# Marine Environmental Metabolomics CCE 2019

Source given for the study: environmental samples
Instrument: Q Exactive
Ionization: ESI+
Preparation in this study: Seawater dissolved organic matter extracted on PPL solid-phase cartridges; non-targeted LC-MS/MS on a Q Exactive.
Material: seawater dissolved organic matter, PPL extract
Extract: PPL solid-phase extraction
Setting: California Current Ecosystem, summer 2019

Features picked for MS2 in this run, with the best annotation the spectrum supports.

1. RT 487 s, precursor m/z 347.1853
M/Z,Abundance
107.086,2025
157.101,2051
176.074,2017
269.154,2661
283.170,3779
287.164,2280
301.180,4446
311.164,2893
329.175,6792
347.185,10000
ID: Ion formula C20H27O5+; adduct and structure open.
Peak assignments: 347.185 C20H27O5+ precursor | 329.175 C20H25O4+ loss of H2O | 311.164 C20H23O3+ loss of 2 H2O | 301.180 C19H25O3+ loss of CH2O2 | 287.164 C18H23O3+ loss of C2H4O2 | 283.170 C19H23O2+ loss of CH2O2 + H2O | 269.154 C18H21O2+ loss of C2H6O3 | 107.086 C8H11+

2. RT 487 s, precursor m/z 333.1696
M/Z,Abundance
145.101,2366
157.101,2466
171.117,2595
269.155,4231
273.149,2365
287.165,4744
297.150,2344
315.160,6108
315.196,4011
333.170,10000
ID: Ion formula C19H25O5+; adduct and structure open.
Peak assignments: 333.170 C19H25O5+ precursor | 315.160 C19H23O4+ loss of H2O | 297.150 C19H21O3+ loss of 2 H2O | 287.165 C18H23O3+ loss of CH2O2 | 273.149 C17H21O3+ loss of C2H4O2 | 269.155 C18H21O2+ loss of CH2O2 + H2O | 171.117 C13H15+ loss of C6H10O5

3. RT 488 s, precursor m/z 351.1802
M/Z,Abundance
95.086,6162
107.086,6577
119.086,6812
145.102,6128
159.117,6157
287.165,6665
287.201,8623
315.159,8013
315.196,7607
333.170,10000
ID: Ion formula C19H27O6+; adduct and structure open.
Peak assignments: 333.170 C19H25O5+ loss of H2O | 315.159 C19H23O4+ loss of 2 H2O | 287.165 C18H23O3+ loss of CH2O2 + H2O | 159.117 C12H15+ loss of C7H12O6 | 119.086 C9H11+ | 107.086 C8H11+ | 95.086 C7H11+

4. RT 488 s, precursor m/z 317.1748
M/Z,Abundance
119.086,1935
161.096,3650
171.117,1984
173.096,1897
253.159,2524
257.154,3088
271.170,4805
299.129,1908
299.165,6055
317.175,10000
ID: Ion formula C19H25O4+; adduct and structure open.
Peak assignments: 317.175 C19H25O4+ precursor | 299.165 C19H23O3+ loss of H2O | 271.170 C18H23O2+ loss of CH2O2 | 257.154 C17H21O2+ loss of C2H4O2 | 253.159 C18H21O+ loss of CH2O2 + H2O | 171.117 C13H15+ loss of C6H10O4 | 161.096 C11H13O+ loss of C8H12O3 | 119.086 C9H11+ loss of C10H14O4

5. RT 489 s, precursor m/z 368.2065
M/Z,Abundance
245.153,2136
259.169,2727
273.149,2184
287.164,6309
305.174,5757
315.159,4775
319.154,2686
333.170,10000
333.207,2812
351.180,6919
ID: Ion C19H30NO6+, likely [M+NH4]+ of C19H26O6; structure open.
Peak assignments: 351.180 C19H27O6+ loss of NH3 | 333.170 C19H25O5+ loss of H2O + NH3 | 319.154 C18H23O5+ loss of CH7NO | 315.159 C19H23O4+ loss of 2 H2O + NH3 | 287.164 C18H23O3+ loss of CH7NO3 | 273.149 C17H21O3+ loss of C2H9NO3

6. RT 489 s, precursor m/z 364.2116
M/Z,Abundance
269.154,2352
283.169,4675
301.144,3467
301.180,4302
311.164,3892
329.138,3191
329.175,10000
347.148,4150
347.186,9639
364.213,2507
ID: Ion C20H30NO5+, likely [M+NH4]+ of C20H26O5; structure open.
Peak assignments: 364.213 C20H30NO5+ precursor | 347.186 C20H27O5+ loss of NH3 | 329.175 C20H25O4+ loss of H2O + NH3 | 301.180 C19H25O3+ loss of CH5NO2 | 301.144 C18H21O4+ loss of C2H9NO | 283.169 C19H23O2+ loss of CH7NO3 | 269.154 C18H21O2+ loss of C2H9NO3

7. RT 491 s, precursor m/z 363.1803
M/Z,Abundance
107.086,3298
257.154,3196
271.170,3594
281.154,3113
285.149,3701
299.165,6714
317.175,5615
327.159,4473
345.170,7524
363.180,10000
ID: Ion formula C20H27O6+; adduct and structure open.
Peak assignments: 363.180 C20H27O6+ precursor | 345.170 C20H25O5+ loss of H2O | 317.175 C19H25O4+ loss of CH2O2 | 299.165 C19H23O3+ loss of CH2O2 + H2O | 285.149 C18H21O3+ loss of C2H6O3 | 281.154 C19H21O2+ loss of CH6O4 | 271.170 C18H23O2+ loss of C2H4O4 | 257.154 C17H21O2+ loss of C3H6O4 | 107.086 C8H11+

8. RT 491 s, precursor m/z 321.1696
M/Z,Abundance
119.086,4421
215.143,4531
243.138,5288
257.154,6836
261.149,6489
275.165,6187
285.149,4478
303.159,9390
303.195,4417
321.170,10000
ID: Ion C18H25O5+, likely [M+H]+ of C18H24O5; structure open.
Peak assignments: 321.170 C18H25O5+ precursor | 303.159 C18H23O4+ loss of H2O | 285.149 C18H21O3+ loss of 2 H2O | 275.165 C17H23O3+ loss of CH2O2 | 261.149 C16H21O3+ loss of C2H4O2 | 257.154 C17H21O2+ loss of CH2O2 + H2O | 243.138 C16H19O2+ loss of C2H6O3 | 215.143 C15H19O+ loss of C3H6O4 | 119.086 C9H11+

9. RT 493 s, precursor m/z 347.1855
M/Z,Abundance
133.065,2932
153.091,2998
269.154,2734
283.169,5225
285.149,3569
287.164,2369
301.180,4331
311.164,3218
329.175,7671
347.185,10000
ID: Ion formula C20H27O5+; adduct and structure open.
Peak assignments: 347.185 C20H27O5+ precursor | 329.175 C20H25O4+ loss of H2O | 311.164 C20H23O3+ loss of 2 H2O | 301.180 C19H25O3+ loss of CH2O2 | 287.164 C18H23O3+ loss of C2H4O2 | 285.149 C18H21O3+ loss of C2H6O2 | 283.169 C19H23O2+ loss of CH2O2 + H2O | 269.154 C18H21O2+ loss of C2H6O3 | 153.091 C9H13O2+ loss of C11H14O3 | 133.065 C9H9O+

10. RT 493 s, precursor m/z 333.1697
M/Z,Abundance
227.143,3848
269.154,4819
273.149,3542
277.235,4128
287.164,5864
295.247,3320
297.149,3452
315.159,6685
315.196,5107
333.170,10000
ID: Ion formula C19H25O5+; adduct and structure open.
Peak assignments: 333.170 C19H25O5+ precursor | 315.159 C19H23O4+ loss of H2O | 297.149 C19H21O3+ loss of 2 H2O | 287.164 C18H23O3+ loss of CH2O2 | 273.149 C17H21O3+ loss of C2H4O2 | 269.154 C18H21O2+ loss of CH2O2 + H2O | 227.143 C16H19O+ loss of C3H6O4

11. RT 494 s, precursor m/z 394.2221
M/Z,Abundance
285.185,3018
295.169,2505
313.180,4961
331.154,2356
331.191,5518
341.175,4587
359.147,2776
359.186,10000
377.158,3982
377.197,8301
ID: Ion C21H32NO6+, likely [M+NH4]+ of C21H28O6; structure open.
Peak assignments: 377.197 C21H29O6+ loss of NH3 | 359.186 C21H27O5+ loss of H2O + NH3 | 341.175 C21H25O4+ loss of 2 H2O + NH3 | 331.191 C20H27O4+ loss of CH5NO2 | 313.180 C20H25O3+ loss of CH7NO3 | 295.169 C20H23O2+ loss of CH9NO4 | 285.185 C19H25O2+ loss of C2H7NO4

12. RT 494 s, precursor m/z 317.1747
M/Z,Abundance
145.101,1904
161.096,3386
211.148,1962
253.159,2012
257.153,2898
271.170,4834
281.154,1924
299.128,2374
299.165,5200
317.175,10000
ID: Ion formula C19H25O4+; adduct and structure open.
Peak assignments: 317.175 C19H25O4+ precursor | 299.165 C19H23O3+ loss of H2O | 281.154 C19H21O2+ loss of 2 H2O | 271.170 C18H23O2+ loss of CH2O2 | 253.159 C18H21O+ loss of CH2O2 + H2O | 211.148 C16H19+ loss of C3H6O4 | 161.096 C11H13O+ loss of C8H12O3
